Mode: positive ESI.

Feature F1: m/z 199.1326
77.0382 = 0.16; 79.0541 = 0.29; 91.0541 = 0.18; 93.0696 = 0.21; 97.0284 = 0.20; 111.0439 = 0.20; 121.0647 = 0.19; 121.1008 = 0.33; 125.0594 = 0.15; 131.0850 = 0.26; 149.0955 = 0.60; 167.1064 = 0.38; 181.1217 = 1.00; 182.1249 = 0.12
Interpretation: The ion is C11H19O3+. RT 8.5 min.
Peaks: 77.0382 C6H5+; 79.0541 C6H7+; 91.0541 C7H7+; 93.0696 C7H9+; 97.0284 C5H5O2+; 111.0439 C6H7O2+ loss of C5H12O; 121.0647 C8H9O+ loss of C3H10O2; 121.1008 C9H13+ loss of C2H6O3; 125.0594 C7H9O2+ loss of C4H10O; 131.0850 C10H11+ loss of CH8O3; 149.0955 C10H13O+ loss of CH6O2; 167.1064 C10H15O2+ loss of CH4O; 181.1217 C11H17O2+ loss of H2O

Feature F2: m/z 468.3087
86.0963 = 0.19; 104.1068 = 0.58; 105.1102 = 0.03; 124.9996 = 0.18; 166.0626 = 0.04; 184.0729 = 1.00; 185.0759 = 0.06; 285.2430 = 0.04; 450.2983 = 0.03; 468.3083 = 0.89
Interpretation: [M+H]+ of LPC 14:0, C22H46NO7P (rule-based lipid annotation). RT 8.6 min.
Peaks: 86.0963 C5H12N+; 104.1068 C5H14NO+; 124.9996 C2H6O4P+; 166.0626 C5H13NO3P+; 184.0729 C5H15NO4P+; 468.3083 C22H47NO7P+ precursor

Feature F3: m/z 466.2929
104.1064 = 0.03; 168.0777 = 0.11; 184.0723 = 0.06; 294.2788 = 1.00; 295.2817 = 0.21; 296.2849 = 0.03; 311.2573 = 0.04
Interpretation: The ion is C22H45NO7P+. Likely class: Glycerophospholipids. RT 8.8 min.
Peaks: 168.0777 C5H15NO3P+; 184.0723 C5H15NO4P+; 294.2788 C19H36NO+

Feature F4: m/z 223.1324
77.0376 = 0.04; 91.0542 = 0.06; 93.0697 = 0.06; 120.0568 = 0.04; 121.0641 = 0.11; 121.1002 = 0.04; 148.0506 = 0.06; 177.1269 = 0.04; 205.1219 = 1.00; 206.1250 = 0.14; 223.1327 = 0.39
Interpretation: Level 3: related to the [M+H]+ ion of 1-[4-hydroxy-3-(2-hydroxyethyl)phenyl]ethanone, CC(=O)c1ccc(O)c(CCO)c1, with +C3H6 (+42.0470 Da). (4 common, 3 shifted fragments) Formula C13H18O3, [M+H]+. The formula is firmer than the structure. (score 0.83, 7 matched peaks). RT 9.3 min.
Peaks: 91.0542 C7H7+; 121.0641 C8H9O+; 177.1269 C12H17O+ loss of CH2O2; 205.1219 C13H17O2+ loss of H2O; 223.1327 C13H19O3+ precursor

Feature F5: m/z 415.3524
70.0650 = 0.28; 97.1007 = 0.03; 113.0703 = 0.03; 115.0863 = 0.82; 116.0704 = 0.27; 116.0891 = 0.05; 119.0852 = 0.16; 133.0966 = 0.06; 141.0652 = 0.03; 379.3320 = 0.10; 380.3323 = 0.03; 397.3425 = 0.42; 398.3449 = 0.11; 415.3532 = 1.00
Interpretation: C23H47N2O4+; most likely C23H46N2O4 as [M+H]+. No structure assigned. RT 9.3 min.
Chance of each structure for C23H46N2O4 [M+H]+: 3-hydroxyoctadecanoyl ornithine, CCCCCCCCCCCCCCCC(O)CC(=O)NC(CCCN)C(=O)O 0.19; not listed 0.81
Peaks: 70.0650 C4H8N+; 115.0863 C5H11N2O+; 116.0704 C5H10NO2+; 119.0852 C9H11+; 133.0966 C5H13N2O2+; 379.3320 C23H43N2O2+ loss of 2 H2O; 397.3425 C23H45N2O3+ loss of H2O; 415.3532 C23H47N2O4+ precursor

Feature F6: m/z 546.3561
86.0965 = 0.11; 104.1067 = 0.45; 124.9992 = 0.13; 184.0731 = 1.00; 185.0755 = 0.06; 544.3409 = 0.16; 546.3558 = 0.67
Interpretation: Lipid: LPC 20:3 (C28H52NO7P, [M+H]+). RT 9.4 min.
Peaks: 86.0965 C5H12N+; 104.1067 C5H14NO+; 124.9992 C2H6O4P+; 184.0731 C5H15NO4P+; 546.3558 C28H53NO7P+ precursor

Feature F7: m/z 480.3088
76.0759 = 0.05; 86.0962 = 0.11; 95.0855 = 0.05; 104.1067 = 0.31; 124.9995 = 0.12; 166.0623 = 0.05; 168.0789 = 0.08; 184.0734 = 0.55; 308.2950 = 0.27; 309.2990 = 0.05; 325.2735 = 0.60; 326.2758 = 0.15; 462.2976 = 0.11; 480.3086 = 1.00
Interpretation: Fragments are those of a lysophosphatidylcholine. Mass fits LPC 15:1, C23H46NO7P, as [M+H]+. RT 9.4 min.
Peaks: 76.0759 C3H10NO+; 86.0962 C5H12N+; 95.0855 C7H11+; 104.1067 C5H14NO+; 124.9995 C2H6O4P+; 166.0623 C5H13NO3P+; 168.0789 C5H15NO3P+; 184.0734 C5H15NO4P+; 308.2950 C20H38NO+; 325.2735 C20H37O3+; 462.2976 C23H45NO6P+ loss of H2O; 480.3086 C23H47NO7P+ precursor

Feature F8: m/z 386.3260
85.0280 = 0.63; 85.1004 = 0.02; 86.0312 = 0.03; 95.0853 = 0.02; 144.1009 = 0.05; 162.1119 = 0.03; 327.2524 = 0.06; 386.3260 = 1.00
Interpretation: Fragments are those of a acylcarnitine. Mass fits CAR 15:0, C22H43NO4, as [M+H]+. RT 10.0 min.
Peaks: 85.0280 C4H5O2+; 144.1009 C7H14NO2+; 162.1119 C7H16NO3+; 327.2524 C19H35O4+ loss of C3H9N; 386.3260 C22H44NO4+ precursor

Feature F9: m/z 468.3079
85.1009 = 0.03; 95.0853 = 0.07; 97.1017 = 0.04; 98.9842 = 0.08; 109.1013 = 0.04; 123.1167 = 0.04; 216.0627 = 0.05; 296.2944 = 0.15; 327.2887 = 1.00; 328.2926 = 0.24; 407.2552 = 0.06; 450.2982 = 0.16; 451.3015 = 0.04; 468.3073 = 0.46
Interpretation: Fragments are those of a lysophosphatidylethanolamine. Mass fits LPE 17:0, C22H46NO7P, as [M+H]+. RT 10.4 min.
Peaks: 95.0853 C7H11+; 98.9842 H4O4P+; 109.1013 C8H13+; 216.0627 C5H15NO6P+; 296.2944 C19H38NO+; 327.2887 C20H39O3+; 407.2552 C20H40O6P+ loss of C2H7NO; 450.2982 C22H45NO6P+ loss of H2O; 468.3073 C22H47NO7P+ precursor

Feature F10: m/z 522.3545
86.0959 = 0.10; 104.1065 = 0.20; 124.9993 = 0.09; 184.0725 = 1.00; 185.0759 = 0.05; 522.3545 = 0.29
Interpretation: lysophosphatidylcholine; LPC 18:1; C26H52NO7P; [M+H]+. RT 10.5 min.
Peaks: 86.0959 C5H12N+; 104.1065 C5H14NO+; 124.9993 C2H6O4P+; 184.0725 C5H15NO4P+; 522.3545 C26H53NO7P+ precursor

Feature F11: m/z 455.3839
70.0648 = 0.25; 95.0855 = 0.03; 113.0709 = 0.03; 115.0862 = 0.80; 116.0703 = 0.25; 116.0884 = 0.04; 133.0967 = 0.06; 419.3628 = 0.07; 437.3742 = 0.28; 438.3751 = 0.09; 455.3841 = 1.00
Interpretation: C26H51N2O4+; most likely C26H50N2O4 as [M+H]+. No structure assigned. RT 10.9 min.
Peaks: 70.0648 C4H8N+; 113.0709 C5H9N2O+; 115.0862 C5H11N2O+; 116.0703 C5H10NO2+; 133.0967 C5H13N2O2+; 419.3628 C26H47N2O2+ loss of 2 H2O; 437.3742 C26H49N2O3+ loss of H2O; 455.3841 C26H51N2O4+ precursor

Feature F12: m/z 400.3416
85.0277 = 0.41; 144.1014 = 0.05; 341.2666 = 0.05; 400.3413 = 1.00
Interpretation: The ion is C23H46NO4+. Likely class: Fatty Acyls. RT 11.1 min.
Peaks: 85.0277 C4H5O2+; 144.1014 C7H14NO2+; 400.3413 C23H46NO4+ precursor

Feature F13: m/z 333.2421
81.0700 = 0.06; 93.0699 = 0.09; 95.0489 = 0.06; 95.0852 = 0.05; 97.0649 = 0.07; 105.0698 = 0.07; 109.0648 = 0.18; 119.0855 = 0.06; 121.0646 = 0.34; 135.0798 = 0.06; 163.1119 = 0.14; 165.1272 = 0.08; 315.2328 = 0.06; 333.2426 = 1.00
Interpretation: The ion is C21H33O3+. RT 11.1 min.
Peaks: 81.0700 C6H9+; 93.0699 C7H9+; 95.0489 C6H7O+; 95.0852 C7H11+; 97.0649 C6H9O+; 105.0698 C8H9+; 109.0648 C7H9O+; 119.0855 C9H11+; 121.0646 C8H9O+; 135.0798 C9H11O+; 163.1119 C11H15O+; 165.1272 C11H17O+; 333.2426 C21H33O3+ precursor

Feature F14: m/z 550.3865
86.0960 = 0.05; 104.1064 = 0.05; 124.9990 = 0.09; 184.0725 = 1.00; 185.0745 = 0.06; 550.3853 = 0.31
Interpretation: lysophosphatidylcholine; LPC 20:1; C28H56NO7P; [M+H]+. RT 11.2 min.
Peaks: 86.0960 C5H12N+; 104.1064 C5H14NO+; 124.9990 C2H6O4P+; 184.0725 C5H15NO4P+; 550.3853 C28H57NO7P+ precursor

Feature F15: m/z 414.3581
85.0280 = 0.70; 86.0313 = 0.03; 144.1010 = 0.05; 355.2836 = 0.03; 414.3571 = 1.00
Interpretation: The ion is C24H48NO4+. Likely class: Fatty Acyls. RT 11.8 min.
Peaks: 85.0280 C4H5O2+; 144.1010 C7H14NO2+; 355.2836 C21H39O4+ loss of C3H9N; 414.3571 C24H48NO4+ precursor

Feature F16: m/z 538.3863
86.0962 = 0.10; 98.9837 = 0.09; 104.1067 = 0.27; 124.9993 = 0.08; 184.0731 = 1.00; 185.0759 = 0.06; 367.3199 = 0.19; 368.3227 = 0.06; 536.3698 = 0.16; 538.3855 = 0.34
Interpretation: Lipid: LPC 19:0 (C27H56NO7P, [M+H]+). Branching and the place of the chain on the backbone are not determined. RT 11.9 min.
Peaks: 86.0962 C5H12N+; 98.9837 H4O4P+; 104.1067 C5H14NO+; 124.9993 C2H6O4P+; 184.0731 C5H15NO4P+; 367.3199 C23H43O3+; 538.3855 C27H57NO7P+ precursor

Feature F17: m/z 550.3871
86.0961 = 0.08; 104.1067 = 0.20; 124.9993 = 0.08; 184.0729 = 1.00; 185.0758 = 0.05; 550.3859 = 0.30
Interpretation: Lipid: LPC 20:1 (C28H56NO7P, [M+H]+). RT 12.1 min.
Peaks: 86.0961 C5H12N+; 104.1067 C5H14NO+; 124.9993 C2H6O4P+; 184.0729 C5H15NO4P+; 550.3859 C28H57NO7P+ precursor

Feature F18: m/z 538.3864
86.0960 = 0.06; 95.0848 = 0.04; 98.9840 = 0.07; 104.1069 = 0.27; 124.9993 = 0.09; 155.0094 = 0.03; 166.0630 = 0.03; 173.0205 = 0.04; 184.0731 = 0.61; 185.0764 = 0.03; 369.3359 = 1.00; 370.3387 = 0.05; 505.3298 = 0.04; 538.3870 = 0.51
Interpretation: Level 3: LPC 19:0 | C27H56NO7P | [M+H]+. RT 12.6 min.
Peaks: 86.0960 C5H12N+; 95.0848 C7H11+; 98.9840 H4O4P+; 104.1069 C5H14NO+; 124.9993 C2H6O4P+; 184.0731 C5H15NO4P+; 369.3359 C23H45O3+; 538.3870 C27H57NO7P+ precursor

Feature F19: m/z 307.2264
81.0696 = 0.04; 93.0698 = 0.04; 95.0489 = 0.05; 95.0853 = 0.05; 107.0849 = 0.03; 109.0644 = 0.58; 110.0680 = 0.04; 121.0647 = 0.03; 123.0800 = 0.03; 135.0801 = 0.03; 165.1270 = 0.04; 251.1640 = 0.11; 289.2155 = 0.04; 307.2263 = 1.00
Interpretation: The ion is C19H31O3+. RT 12.8 min.
Peaks: 81.0696 C6H9+; 93.0698 C7H9+; 95.0489 C6H7O+; 95.0853 C7H11+; 107.0849 C8H11+; 109.0644 C7H9O+; 121.0647 C8H9O+; 123.0800 C8H11O+; 135.0801 C9H11O+; 165.1270 C11H17O+; 251.1640 C15H23O3+ loss of C4H8; 289.2155 C19H29O2+ loss of H2O; 307.2263 C19H31O3+ precursor

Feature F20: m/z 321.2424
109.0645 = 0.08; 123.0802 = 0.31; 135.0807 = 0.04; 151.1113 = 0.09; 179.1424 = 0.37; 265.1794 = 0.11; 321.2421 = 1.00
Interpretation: The ion is C20H33O3+. RT 13.2 min.
Peaks: 109.0645 C7H9O+; 123.0802 C8H11O+; 135.0807 C9H11O+; 151.1113 C10H15O+; 179.1424 C12H19O+; 265.1794 C16H25O3+ loss of C4H8; 321.2421 C20H33O3+ precursor

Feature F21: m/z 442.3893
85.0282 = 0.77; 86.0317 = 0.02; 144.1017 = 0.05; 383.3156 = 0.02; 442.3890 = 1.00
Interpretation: acylcarnitine; CAR 19:0; C26H51NO4; [M+H]+. RT 13.2 min.
Peaks: 85.0282 C4H5O2+; 144.1017 C7H14NO2+; 442.3890 C26H52NO4+ precursor

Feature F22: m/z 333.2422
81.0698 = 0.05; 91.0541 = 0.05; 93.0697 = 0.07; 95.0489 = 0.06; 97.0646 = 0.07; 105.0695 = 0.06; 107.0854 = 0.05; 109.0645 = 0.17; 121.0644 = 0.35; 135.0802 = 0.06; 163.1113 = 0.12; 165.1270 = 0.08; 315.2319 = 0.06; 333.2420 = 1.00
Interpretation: C21H33O3+; most likely C21H32O3 as [M+H]+. No structure assigned. RT 13.4 min.
Peaks: 81.0698 C6H9+; 91.0541 C7H7+; 93.0697 C7H9+; 95.0489 C6H7O+; 97.0646 C6H9O+; 105.0695 C8H9+; 107.0854 C8H11+; 109.0645 C7H9O+; 121.0644 C8H9O+; 135.0802 C9H11O+; 163.1113 C11H15O+; 165.1270 C11H17O+; 315.2319 C21H31O2+ loss of H2O; 333.2420 C21H33O3+ precursor

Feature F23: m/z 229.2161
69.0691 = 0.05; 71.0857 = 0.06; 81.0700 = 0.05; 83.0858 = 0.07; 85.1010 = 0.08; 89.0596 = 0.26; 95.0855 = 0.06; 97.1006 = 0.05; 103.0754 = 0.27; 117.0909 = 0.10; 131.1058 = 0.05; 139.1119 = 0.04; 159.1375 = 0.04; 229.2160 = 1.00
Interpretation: C14H29O2+; most likely C14H28O2 as [M+H]+. No structure assigned. Likely class: Fatty Acyls. RT 13.6 min.
Chance of each structure for C14H28O2 [M+H]+: Ethyl dodecanoate, CCCCCCCCCCCC(=O)OCC 0.08; Myristic acid, CCCCCCCCCCCCCC(=O)O 0.07; not listed 0.85
Peaks: 69.0691 C5H9+; 71.0857 C5H11+; 81.0700 C6H9+; 83.0858 C6H11+; 85.1010 C6H13+; 95.0855 C7H11+; 97.1006 C7H13+; 103.0754 C5H11O2+; 117.0909 C6H13O2+; 131.1058 C7H15O2+ loss of C7H14; 159.1375 C9H19O2+ loss of C5H10; 229.2160 C14H29O2+ precursor

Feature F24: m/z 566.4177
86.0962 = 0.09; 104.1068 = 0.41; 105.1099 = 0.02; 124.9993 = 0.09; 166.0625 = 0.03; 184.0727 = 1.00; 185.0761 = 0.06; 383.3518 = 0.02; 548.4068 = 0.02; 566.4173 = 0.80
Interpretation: lysophosphatidylcholine; LPC 21:0; C29H60NO7P; [M+H]+. RT 13.9 min.
Peaks: 86.0962 C5H12N+; 104.1068 C5H14NO+; 124.9993 C2H6O4P+; 184.0727 C5H15NO4P+; 566.4173 C29H61NO7P+ precursor

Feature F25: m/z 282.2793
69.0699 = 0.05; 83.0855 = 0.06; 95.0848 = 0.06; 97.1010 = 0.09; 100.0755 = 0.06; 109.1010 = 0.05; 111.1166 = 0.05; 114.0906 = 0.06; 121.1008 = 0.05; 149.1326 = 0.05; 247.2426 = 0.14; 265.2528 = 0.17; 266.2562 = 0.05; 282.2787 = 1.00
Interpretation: C18H35NO, [M+H]+: FA 18:1 amide or an isomer (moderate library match). RT 14.0 min.
Peaks: 69.0699 C5H9+; 83.0855 C6H11+; 95.0848 C7H11+; 97.1010 C7H13+; 100.0755 C5H10NO+; 109.1010 C8H13+; 111.1166 C8H15+; 114.0906 C6H12NO+; 121.1008 C9H13+; 149.1326 C11H17+; 247.2426 C18H31+ loss of H2O + NH3; 265.2528 C18H33O+ loss of NH3; 282.2787 C18H36NO+ precursor

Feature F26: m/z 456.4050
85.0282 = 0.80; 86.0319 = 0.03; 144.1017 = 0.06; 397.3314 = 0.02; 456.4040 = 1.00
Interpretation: acylcarnitine; CAR 20:0; C27H53NO4; [M+H]+. RT 14.1 min.
Peaks: 85.0282 C4H5O2+; 144.1017 C7H14NO2+; 456.4040 C27H54NO4+ precursor

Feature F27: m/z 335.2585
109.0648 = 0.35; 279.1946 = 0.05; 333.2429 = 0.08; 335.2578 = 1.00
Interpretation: The ion is C21H35O3+. RT 14.3 min.
Peaks: 109.0648 C7H9O+; 279.1946 C17H27O3+ loss of C4H8; 335.2578 C21H35O3+ precursor

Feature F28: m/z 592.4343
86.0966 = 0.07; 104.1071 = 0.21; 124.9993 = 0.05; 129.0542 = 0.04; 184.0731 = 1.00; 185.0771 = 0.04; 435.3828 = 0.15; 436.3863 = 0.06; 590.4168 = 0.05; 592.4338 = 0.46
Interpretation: Lipid: LPC 23:1 (C31H62NO7P, [M+H]+). RT 14.3 min.
Peaks: 86.0966 C5H12N+; 104.1071 C5H14NO+; 124.9993 C2H6O4P+; 129.0542 C6H9O3+; 184.0731 C5H15NO4P+; 435.3828 C28H51O3+; 592.4338 C31H63NO7P+ precursor

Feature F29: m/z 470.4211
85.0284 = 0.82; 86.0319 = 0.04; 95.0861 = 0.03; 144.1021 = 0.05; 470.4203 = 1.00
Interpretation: The ion is C28H56NO4+. RT 14.4 min.
Peaks: 85.0284 C4H5O2+; 144.1021 C7H14NO2+; 470.4203 C28H56NO4+ precursor

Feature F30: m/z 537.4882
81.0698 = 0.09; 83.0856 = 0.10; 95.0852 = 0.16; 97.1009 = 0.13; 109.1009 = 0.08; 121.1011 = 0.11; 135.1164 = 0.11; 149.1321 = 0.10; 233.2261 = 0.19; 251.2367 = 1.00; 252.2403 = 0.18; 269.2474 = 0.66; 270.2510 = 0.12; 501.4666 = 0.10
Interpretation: The ion is C34H65O4+. RT 14.6 min.
Peaks: 81.0698 C6H9+; 83.0856 C6H11+; 95.0852 C7H11+; 97.1009 C7H13+; 109.1009 C8H13+; 121.1011 C9H13+; 135.1164 C10H15+; 149.1321 C11H17+; 233.2261 C17H29+; 251.2367 C17H31O+; 269.2474 C17H33O2+; 501.4666 C34H61O2+ loss of 2 H2O

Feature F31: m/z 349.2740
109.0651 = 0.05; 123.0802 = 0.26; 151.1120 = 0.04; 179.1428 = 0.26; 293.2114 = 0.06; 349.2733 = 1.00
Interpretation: The ion is C22H37O3+. RT 14.6 min.
Peaks: 109.0651 C7H9O+; 123.0802 C8H11O+; 151.1120 C10H15O+; 179.1428 C12H19O+; 293.2114 C18H29O3+ loss of C4H8; 349.2733 C22H37O3+ precursor

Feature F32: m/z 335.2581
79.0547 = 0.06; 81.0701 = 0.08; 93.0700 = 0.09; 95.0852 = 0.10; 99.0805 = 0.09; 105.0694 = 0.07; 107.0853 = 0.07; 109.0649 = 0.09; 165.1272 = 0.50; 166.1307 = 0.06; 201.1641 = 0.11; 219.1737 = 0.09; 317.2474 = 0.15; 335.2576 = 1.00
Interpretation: The ion is C21H35O3+. RT 14.6 min.
Peaks: 79.0547 C6H7+; 81.0701 C6H9+; 93.0700 C7H9+; 95.0852 C7H11+; 99.0805 C6H11O+; 105.0694 C8H9+; 107.0853 C8H11+; 109.0649 C7H9O+; 165.1272 C11H17O+; 201.1641 C15H21+; 219.1737 C15H23O+; 317.2474 C21H33O2+ loss of H2O; 335.2576 C21H35O3+ precursor

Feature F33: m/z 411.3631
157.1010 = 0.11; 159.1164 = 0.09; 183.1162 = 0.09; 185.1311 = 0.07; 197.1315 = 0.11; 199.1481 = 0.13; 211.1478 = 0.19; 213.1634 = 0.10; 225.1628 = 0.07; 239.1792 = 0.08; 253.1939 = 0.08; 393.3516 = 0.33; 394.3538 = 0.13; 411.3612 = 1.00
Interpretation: The ion is C29H47O+. Likely class: Steroids and steroid derivatives. RT 14.6 min.
Peaks: 157.1010 C12H13+; 159.1164 C12H15+; 183.1162 C14H15+; 197.1315 C15H17+; 199.1481 C15H19+; 211.1478 C16H19+; 213.1634 C16H21+; 225.1628 C17H21+; 239.1792 C18H23+; 253.1939 C19H25+; 393.3516 C29H45+ loss of H2O; 411.3612 C29H47O+ precursor

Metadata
Sample origin: Suberea (sponge)
Method: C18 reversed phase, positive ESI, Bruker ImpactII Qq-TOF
Setting: Solomon Islands
Material: frozen sponge tissue
Extract: dichloromethane-methanol (1:1)
Project: Mass spec data for marine sponges of disparate phylogeny
